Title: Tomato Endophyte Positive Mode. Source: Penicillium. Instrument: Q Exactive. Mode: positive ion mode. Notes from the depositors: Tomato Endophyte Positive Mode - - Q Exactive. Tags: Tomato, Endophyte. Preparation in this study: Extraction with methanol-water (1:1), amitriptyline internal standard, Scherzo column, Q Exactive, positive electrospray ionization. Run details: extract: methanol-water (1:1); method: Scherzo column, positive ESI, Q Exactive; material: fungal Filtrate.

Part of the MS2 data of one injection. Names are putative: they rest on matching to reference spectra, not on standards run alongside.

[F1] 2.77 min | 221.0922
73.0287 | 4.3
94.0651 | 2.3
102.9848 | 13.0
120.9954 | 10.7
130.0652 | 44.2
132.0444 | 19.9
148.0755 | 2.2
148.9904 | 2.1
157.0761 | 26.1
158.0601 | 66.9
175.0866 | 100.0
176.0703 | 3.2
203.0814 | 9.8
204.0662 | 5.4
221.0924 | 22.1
Ion C11H13N2O3+, likely [M+H]+ of C11H12N2O3; structure open.
Peaks: m/z 73.0287 C3H5O2+; m/z 130.0652 C9H8N+ (loss of C2H5NO3); m/z 132.0444 C8H6NO+ (loss of C3H7NO2); m/z 157.0761 C10H9N2+ (loss of CH2O2 + H2O); m/z 158.0601 C10H8NO+ (loss of CH5NO2); m/z 175.0866 C10H11N2O+ (loss of CH2O2); m/z 203.0814 C11H11N2O2+ (loss of H2O); m/z 204.0662 C11H10NO3+ (loss of NH3); m/z 221.0924 precursor
Ranked candidates for C11H12N2O3 [M+H]+: Oxindolylalanine, NC(CC1C(=O)Nc2ccccc21)C(=O)O (38%); O=C(O)C1CC2c3ccccc3NOC2N1 (4%); 2-(3-amino-2-oxo-3,4-dihydro-1H-quinolin-4-yl)acetic acid, NC1C(=O)Nc2ccccc2C1CC(=O)O (4%); O=C(O)C1CC2(O)c3ccccc3NC2N1 (3%); not listed (51%)

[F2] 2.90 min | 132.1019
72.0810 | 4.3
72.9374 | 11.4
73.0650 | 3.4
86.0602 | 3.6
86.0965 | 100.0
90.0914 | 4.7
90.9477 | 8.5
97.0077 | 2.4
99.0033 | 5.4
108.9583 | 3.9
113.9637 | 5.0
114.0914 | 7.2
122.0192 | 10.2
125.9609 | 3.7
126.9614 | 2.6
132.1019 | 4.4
Ion C6H14NO2+, likely [M+H]+ of C6H13NO2; structure open. Likely class: Carboxylic acids and derivatives.
Peaks: m/z 72.0810 C4H10N+ (loss of C2H4O2); m/z 86.0965 C5H12N+ (loss of CH2O2); m/z 90.0914 C4H12NO+ (loss of C2H2O); m/z 114.0914 C6H12NO+ (loss of H2O); m/z 132.1019 precursor
Ranked candidates for C6H13NO2 [M+H]+: Leucine, CC(C)CC(N)C(=O)O (22%); Isoleucine, CCC(C)C(N)C(=O)O (12%); Norleucine, CCCCC(N)C(=O)O (5%); not listed (61%)

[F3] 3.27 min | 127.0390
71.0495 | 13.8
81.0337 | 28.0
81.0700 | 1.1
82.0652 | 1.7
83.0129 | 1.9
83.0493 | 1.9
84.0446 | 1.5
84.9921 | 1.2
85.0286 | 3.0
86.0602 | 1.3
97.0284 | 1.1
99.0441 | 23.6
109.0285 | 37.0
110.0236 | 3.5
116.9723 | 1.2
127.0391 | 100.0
Ion formula C6H7O3+; adduct and structure open.
Peaks: m/z 71.0495 C4H7O+ (loss of C2O2); m/z 81.0337 C5H5O+ (loss of CH2O2); m/z 83.0129 C4H3O2+ (loss of C2H4O); m/z 83.0493 C5H7O+ (loss of CO2); m/z 85.0286 C4H5O2+ (loss of C2H2O); m/z 99.0441 C5H7O2+ (loss of CO); m/z 109.0285 C6H5O2+ (loss of H2O); m/z 127.0391 precursor

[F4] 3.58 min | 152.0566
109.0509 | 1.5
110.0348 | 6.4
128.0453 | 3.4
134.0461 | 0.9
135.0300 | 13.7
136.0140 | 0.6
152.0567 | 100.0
guanine, C5H5N5O, [M+H]+, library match (level 2). SMILES Nc1nc(O)c2[nH]cnc2n1.
Peaks: m/z 109.0509 C4H5N4+ (loss of HNCO); m/z 110.0348 C4H4N3O+ (loss of CH2N2); m/z 134.0461 C5H4N5+ (loss of H2O); m/z 135.0300 C5H3N4O+ (loss of NH3); m/z 152.0567 precursor

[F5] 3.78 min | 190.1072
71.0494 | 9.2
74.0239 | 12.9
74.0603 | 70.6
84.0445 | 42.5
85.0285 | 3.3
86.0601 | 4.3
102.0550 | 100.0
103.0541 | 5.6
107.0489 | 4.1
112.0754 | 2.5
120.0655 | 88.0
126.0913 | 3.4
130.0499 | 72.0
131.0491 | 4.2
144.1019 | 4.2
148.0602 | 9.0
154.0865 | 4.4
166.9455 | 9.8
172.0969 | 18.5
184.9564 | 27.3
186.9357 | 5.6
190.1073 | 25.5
Ion formula C8H16NO4+; adduct and structure open. Likely class: Carboxylic acids and derivatives.
Peaks: m/z 71.0494 C4H7O+; m/z 74.0239 C2H4NO2+; m/z 74.0603 C3H8NO+; m/z 84.0445 C4H6NO+; m/z 86.0601 C4H8NO+; m/z 102.0550 C4H8NO2+ (loss of C4H8O2); m/z 107.0489 C7H7O+ (loss of CH9NO3); m/z 120.0655 C4H10NO3+ (loss of C4H6O); m/z 130.0499 C5H8NO3+ (loss of C3H8O); m/z 144.1019 C7H14NO2+ (loss of CH2O2); m/z 148.0602 C5H10NO4+ (loss of C3H6); m/z 154.0865 C8H12NO2+ (loss of 2 H2O); m/z 172.0969 C8H14NO3+ (loss of H2O); m/z 190.1073 precursor

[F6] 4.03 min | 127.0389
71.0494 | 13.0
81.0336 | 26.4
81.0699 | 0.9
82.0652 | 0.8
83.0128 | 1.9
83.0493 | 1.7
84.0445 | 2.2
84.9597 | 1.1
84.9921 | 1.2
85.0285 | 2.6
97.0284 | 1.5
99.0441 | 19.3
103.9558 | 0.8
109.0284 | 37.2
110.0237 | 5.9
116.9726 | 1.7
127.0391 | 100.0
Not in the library, but it fragments like patulin (O=C1C=C2C(=CCOC2O)O1) offset by -27.9949 = -CO. Likely C6H6O3, observed as [M+H]+. The link is tentative.
Peaks: m/z 71.0494 C4H7O+ (loss of C2O2); m/z 81.0336 C5H5O+ (loss of CH2O2); m/z 83.0128 C4H3O2+ (loss of C2H4O); m/z 83.0493 C5H7O+ (loss of CO2); m/z 85.0285 C4H5O2+ (loss of C2H2O); m/z 99.0441 C5H7O2+ (loss of CO); m/z 109.0284 C6H5O2+ (loss of H2O); m/z 127.0391 precursor

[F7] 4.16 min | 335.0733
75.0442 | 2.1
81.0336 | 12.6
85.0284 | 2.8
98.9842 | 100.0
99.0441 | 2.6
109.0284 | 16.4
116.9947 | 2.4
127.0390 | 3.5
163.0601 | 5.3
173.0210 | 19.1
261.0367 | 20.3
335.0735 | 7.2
Ion C9H20O11P+, likely [M+H]+ of C9H19O11P; structure open.
Peaks: m/z 81.0336 C5H5O+; m/z 98.9842 H4O4P+; m/z 109.0284 C6H5O2+; m/z 163.0601 C6H11O5+; m/z 173.0210 C3H10O6P+; m/z 261.0367 C6H14O9P+ (loss of C3H6O2); m/z 335.0735 precursor
Ranked candidates for C9H19O11P [M+H]+: Glycerylphosphoinositol, O=P(O)(OCC(O)CO)OC1C(O)C(O)C(O)C(O)C1O (39%); O=P(O)(OCC(O)CO)OC1OC(CO)C(O)C(O)C1O (4%); O=P(O)(OC(CO)CO)OC1C(O)C(O)C(O)C(O)C1O (in silico) (3%); not listed (54%)

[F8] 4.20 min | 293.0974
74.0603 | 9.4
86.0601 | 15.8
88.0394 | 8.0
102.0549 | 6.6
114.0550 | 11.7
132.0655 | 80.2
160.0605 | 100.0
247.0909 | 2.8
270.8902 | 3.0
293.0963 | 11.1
EDTA, C10H16N2O8, [M+H]+, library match (level 2). SMILES O=C(O)CN(CCN(CC(=O)O)CC(=O)O)CC(=O)O.
Peaks: m/z 74.0603 C3H8NO+; m/z 86.0601 C4H8NO+; m/z 88.0394 C3H6NO2+; m/z 102.0549 C4H8NO2+; m/z 114.0550 C5H8NO2+; m/z 132.0655 C5H10NO3+; m/z 160.0605 C6H10NO4+ (*CCN(CC(=O)O)CC(=O)O); m/z 293.0963 precursor

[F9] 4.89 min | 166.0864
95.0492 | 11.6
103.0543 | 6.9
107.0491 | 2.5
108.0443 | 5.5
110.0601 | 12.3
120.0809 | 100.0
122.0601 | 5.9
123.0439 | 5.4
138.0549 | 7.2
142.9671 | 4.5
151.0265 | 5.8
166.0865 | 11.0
Ion formula C9H12NO2+; adduct and structure open.
Peaks: m/z 95.0492 C6H7O+ (loss of C3H5NO); m/z 103.0543 C8H7+ (loss of CH5NO2); m/z 108.0443 C6H6NO+ (loss of C3H6O); m/z 110.0601 C6H8NO+ (loss of C3H4O); m/z 120.0809 C8H10N+ (loss of CH2O2); m/z 122.0601 C7H8NO+ (loss of C2H4O); m/z 123.0439 C7H7O2+ (loss of C2H5N); m/z 138.0549 C7H8NO2+ (loss of C2H4); m/z 166.0865 precursor

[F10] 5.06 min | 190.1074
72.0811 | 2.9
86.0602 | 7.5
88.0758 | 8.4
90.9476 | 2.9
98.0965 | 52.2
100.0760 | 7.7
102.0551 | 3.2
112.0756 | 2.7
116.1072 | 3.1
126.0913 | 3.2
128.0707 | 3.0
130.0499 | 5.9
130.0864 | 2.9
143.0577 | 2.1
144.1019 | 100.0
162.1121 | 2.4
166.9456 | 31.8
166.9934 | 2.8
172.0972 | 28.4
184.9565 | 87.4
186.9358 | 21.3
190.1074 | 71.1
Ion formula C8H16NO4+; adduct and structure open.
Peaks: m/z 86.0602 C4H8NO+; m/z 88.0758 C4H10NO+; m/z 98.0965 C6H12N+ (loss of C2H4O4); m/z 100.0760 C5H10NO+ (loss of C3H6O3); m/z 130.0499 C5H8NO3+ (loss of C3H8O); m/z 144.1019 C7H14NO2+ (loss of CH2O2); m/z 172.0972 C8H14NO3+ (loss of H2O); m/z 190.1074 precursor

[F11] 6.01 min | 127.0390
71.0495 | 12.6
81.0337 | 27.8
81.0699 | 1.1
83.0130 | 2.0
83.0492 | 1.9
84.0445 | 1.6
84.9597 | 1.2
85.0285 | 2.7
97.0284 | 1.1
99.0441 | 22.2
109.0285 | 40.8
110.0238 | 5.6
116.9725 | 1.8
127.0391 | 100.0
Ion formula C6H7O3+; adduct and structure open.
Peaks: m/z 71.0495 C4H7O+ (loss of C2O2); m/z 81.0337 C5H5O+ (loss of CH2O2); m/z 83.0130 C4H3O2+ (loss of C2H4O); m/z 83.0492 C5H7O+ (loss of CO2); m/z 85.0285 C4H5O2+ (loss of C2H2O); m/z 99.0441 C5H7O2+ (loss of CO); m/z 109.0285 C6H5O2+ (loss of H2O); m/z 127.0391 precursor

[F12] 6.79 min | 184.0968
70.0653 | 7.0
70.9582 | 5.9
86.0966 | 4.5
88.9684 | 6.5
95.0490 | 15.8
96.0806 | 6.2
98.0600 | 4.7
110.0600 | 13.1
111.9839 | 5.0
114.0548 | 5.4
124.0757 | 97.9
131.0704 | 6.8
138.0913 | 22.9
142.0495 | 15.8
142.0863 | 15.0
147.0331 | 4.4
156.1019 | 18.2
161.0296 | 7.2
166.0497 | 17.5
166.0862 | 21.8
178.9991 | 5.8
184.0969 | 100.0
Ion formula C9H14NO3+; adduct and structure open.
Peaks: m/z 70.0653 C4H8N+; m/z 86.0966 C5H12N+ (loss of C4H2O3); m/z 95.0490 C6H7O+ (loss of C3H7NO2); m/z 96.0806 C6H10N+ (loss of C3H4O3); m/z 98.0600 C5H8NO+ (loss of C4H6O2); m/z 110.0600 C6H8NO+ (loss of C3H6O2); m/z 114.0548 C5H8NO2+ (loss of C4H6O); m/z 124.0757 C7H10NO+ (loss of C2H4O2); m/z 131.0704 C6H11O3+ (loss of C3H3N); m/z 138.0913 C8H12NO+ (loss of CH2O2); m/z 142.0495 C6H8NO3+ (loss of C3H6); m/z 142.0863 C7H12NO2+ (loss of C2H2O); m/z 156.1019 C8H14NO2+ (loss of CO); m/z 166.0862 C9H12NO2+ (loss of H2O); m/z 184.0969 precursor

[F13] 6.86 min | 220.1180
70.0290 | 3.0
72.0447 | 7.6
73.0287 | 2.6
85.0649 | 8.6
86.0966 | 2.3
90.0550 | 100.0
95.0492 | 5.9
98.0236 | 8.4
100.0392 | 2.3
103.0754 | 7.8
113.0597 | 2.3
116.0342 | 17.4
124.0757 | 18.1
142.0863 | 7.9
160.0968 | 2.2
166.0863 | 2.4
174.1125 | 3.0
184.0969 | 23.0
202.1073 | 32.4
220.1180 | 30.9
C9H17NO5, seen as [M+H]+. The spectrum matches pantothenic acid, CC(C)(CO)C(O)C(=O)NCCC(=O)O (MSI level 2).
Peaks: m/z 70.0290 C3H4NO+; m/z 72.0447 C3H6NO+; m/z 73.0287 C3H5O2+; m/z 85.0649 C5H9O+; m/z 86.0966 C5H12N+; m/z 90.0550 C3H8NO2+; m/z 95.0492 C6H7O+; m/z 98.0236 C4H4NO2+; m/z 100.0392 C4H6NO2+; m/z 103.0754 C5H11O2+ (*C(O)C(C)(C)CO); m/z 113.0597 C6H9O2+; m/z 116.0342 C4H6NO3+ (*C(=O)NCCC(=O)O); m/z 124.0757 C7H10NO+ (loss of C2H8O4); m/z 142.0863 C7H12NO2+ (loss of C2H6O3); m/z 160.0968 C7H14NO3+ (*CNC(=O)C(O)C(C)(C)CO); m/z 166.0863 C9H12NO2+ (loss of 3 H2O); m/z 174.1125 C8H16NO3+ (loss of CH2O2); m/z 184.0969 C9H14NO3+ (loss of 2 H2O); m/z 202.1073 C9H16NO4+ (loss of H2O); m/z 220.1180 precursor

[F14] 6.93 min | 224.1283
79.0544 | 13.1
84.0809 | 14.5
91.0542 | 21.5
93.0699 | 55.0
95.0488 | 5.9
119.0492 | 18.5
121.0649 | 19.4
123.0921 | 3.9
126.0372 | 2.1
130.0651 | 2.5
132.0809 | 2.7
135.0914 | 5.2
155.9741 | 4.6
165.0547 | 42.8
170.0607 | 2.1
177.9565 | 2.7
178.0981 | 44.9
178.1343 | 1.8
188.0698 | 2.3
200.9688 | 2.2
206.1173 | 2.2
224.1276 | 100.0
Ion formula C12H18NO3+; adduct and structure open.
Peaks: m/z 79.0544 C6H7+; m/z 84.0809 C5H10N+; m/z 91.0542 C7H7+; m/z 93.0699 C7H9+; m/z 95.0488 C6H7O+; m/z 119.0492 C8H7O+; m/z 121.0649 C8H9O+; m/z 130.0651 C9H8N+ (loss of C3H10O3); m/z 132.0809 C9H10N+ (loss of C3H8O3); m/z 165.0547 C9H9O3+ (loss of C3H9N); m/z 178.0981 C11H14O2+•; m/z 224.1276 precursor

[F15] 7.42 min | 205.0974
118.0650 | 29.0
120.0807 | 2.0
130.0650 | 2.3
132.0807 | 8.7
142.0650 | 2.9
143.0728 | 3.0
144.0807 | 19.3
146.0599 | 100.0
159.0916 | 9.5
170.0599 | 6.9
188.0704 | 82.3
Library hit: Tryptophan; C11H12N2O2; [M+H]+; NC(Cc1c[nH]c2ccccc12)C(=O)O.
Peaks: m/z 118.0650 C8H8N+ (*c1c[nH]c2ccccc12); m/z 130.0650 C9H8N+ indolylmethyl (quinolinium); m/z 132.0807 C9H10N+ (*Cc1c[nH]c2ccccc12); m/z 142.0650 C10H8N+ (loss of CH5NO2); m/z 144.0807 C10H10N+ (loss of CH3NO2); m/z 146.0599 C9H8NO+ (loss of C2H5NO); m/z 159.0916 C10H11N2+ tryptophan immonium; m/z 170.0599 C11H8NO+ (loss of H2O + NH3); m/z 188.0704 C11H10NO2+ (loss of NH3)

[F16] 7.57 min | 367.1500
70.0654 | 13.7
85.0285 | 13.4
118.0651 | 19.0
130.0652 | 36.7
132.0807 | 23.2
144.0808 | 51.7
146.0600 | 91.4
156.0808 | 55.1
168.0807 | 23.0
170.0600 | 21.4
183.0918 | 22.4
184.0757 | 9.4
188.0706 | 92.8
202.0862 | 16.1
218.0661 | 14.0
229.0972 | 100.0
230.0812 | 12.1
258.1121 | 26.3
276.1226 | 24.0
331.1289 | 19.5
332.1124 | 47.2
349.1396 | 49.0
Formula C17H22N2O7, ion [M+H]+. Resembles 1-beta-D-Glucopyranosyl-L-tryptophan (NC(Cc1cn(C2OC(CO)C(O)C(O)C2O)c2ccccc12)C(=O)O) but not peak for peak; possibly an isomer.
Peaks: m/z 85.0285 C4H5O2+; m/z 118.0651 C8H8N+; m/z 130.0652 C9H8N+; m/z 132.0807 C9H10N+; m/z 144.0808 C10H10N+; m/z 146.0600 C9H8NO+; m/z 156.0808 C11H10N+; m/z 168.0807 C12H10N+; m/z 170.0600 C11H8NO+; m/z 183.0918 C12H11N2+; m/z 184.0757 C12H10NO+; m/z 188.0706 C11H10NO2+; m/z 202.0862 C12H12NO2+; m/z 218.0661 C8H12NO6+; m/z 229.0972 C13H13N2O2+; m/z 230.0812 C13H12NO3+; m/z 258.1121 C15H16NO3+; m/z 276.1226 C15H18NO4+ (loss of C2H5NO3); m/z 332.1124 C17H18NO6+ (loss of H2O + NH3)

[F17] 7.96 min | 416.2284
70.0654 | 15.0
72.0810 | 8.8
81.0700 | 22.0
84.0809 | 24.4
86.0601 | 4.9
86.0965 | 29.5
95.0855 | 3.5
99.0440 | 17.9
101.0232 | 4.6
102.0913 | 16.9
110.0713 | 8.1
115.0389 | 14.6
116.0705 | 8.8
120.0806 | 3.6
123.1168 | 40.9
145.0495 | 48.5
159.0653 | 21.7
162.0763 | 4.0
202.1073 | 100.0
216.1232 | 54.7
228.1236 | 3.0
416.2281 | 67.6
Ion C20H34NO8+, likely [M+H]+ of C20H33NO8; structure open.
Peaks: m/z 70.0654 C4H8N+; m/z 72.0810 C4H10N+; m/z 81.0700 C6H9+; m/z 84.0809 C5H10N+; m/z 86.0601 C4H8NO+; m/z 86.0965 C5H12N+; m/z 99.0440 C5H7O2+; m/z 101.0232 C4H5O3+; m/z 102.0913 C5H12NO+; m/z 115.0389 C5H7O3+; m/z 116.0705 C5H10NO2+; m/z 123.1168 C9H15+; m/z 145.0495 C6H9O4+; m/z 159.0653 C7H11O4+; m/z 162.0763 C6H12NO4+; m/z 202.1073 C9H16NO4+; m/z 216.1232 C10H18NO4+; m/z 416.2281 precursor
Ranked candidates for C20H33NO8 [M+H]+: COC(=O)CCC(=O)OC1CC(C)(C)N(CCOC(=O)CCC(=O)O)C(C)(C)C1 (in silico) (21%); not listed (79%)

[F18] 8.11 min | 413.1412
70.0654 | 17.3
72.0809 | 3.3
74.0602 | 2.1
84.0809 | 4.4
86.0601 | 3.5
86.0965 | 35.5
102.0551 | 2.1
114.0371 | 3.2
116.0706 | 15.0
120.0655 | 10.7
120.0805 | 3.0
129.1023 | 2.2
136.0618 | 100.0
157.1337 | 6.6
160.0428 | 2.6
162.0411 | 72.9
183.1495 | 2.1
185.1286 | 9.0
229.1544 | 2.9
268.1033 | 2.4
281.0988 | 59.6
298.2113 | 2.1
Level 3: C15H20N6O8 | [M+H]+ | N6-Threonylcarbamoyladenosine or isomer | CC(O)C(NC(=O)Nc1ncnc2c1ncn2C1OC(CO)C(O)C1O)C(=O)O.
Peaks: m/z 74.0602 C3H8NO+; m/z 102.0551 C4H8NO2+; m/z 120.0655 C4H10NO3+; m/z 136.0618 C5H6N5+; m/z 162.0411 C6H4N5O+; m/z 281.0988 C10H13N6O4+

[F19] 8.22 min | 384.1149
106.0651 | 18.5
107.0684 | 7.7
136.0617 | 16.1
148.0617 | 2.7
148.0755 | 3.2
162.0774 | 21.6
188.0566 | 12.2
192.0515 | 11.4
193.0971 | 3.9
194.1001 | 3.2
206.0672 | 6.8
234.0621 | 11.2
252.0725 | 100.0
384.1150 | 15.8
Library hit: S-N6-succinyladenosine; C14H17N5O8; [M+H]+; O=C(O)CC(Nc1ncnc2c1ncn2C1OC(CO)C(O)C1O)C(=O)O.
Peaks: m/z 136.0617 C5H6N5+ protonated adenine; m/z 148.0617 C6H6N5+; m/z 162.0774 C7H8N5+; m/z 188.0566 C8H6N5O+; m/z 192.0515 C7H6N5O2+; m/z 206.0672 C8H8N5O2+; m/z 234.0621 C9H8N5O3+; m/z 252.0725 C9H10N5O4+ (*n1cnc2c(NC(CC(=O)O)C(=O)O)ncnc21); m/z 384.1150 precursor

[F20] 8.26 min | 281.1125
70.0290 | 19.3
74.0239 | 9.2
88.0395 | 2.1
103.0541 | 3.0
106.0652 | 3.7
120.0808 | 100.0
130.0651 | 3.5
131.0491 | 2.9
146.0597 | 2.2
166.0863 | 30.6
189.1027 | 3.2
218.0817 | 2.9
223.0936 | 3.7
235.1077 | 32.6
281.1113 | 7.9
[M+H]+ of C13H16N2O5. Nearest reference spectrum Asp-Phe, NC(CC(=O)O)C(O)=NC(Cc1ccccc1)C(=O)O; the fit is partial, so an isomer is as likely.
Peaks: m/z 70.0290 C3H4NO+; m/z 88.0395 C3H6NO2+; m/z 103.0541 C8H7+; m/z 120.0808 C8H10N+; m/z 130.0651 C9H8N+; m/z 131.0491 C9H7O+; m/z 166.0863 C9H12NO2+; m/z 235.1077 C12H15N2O3+ (loss of CH2O2); m/z 281.1113 precursor
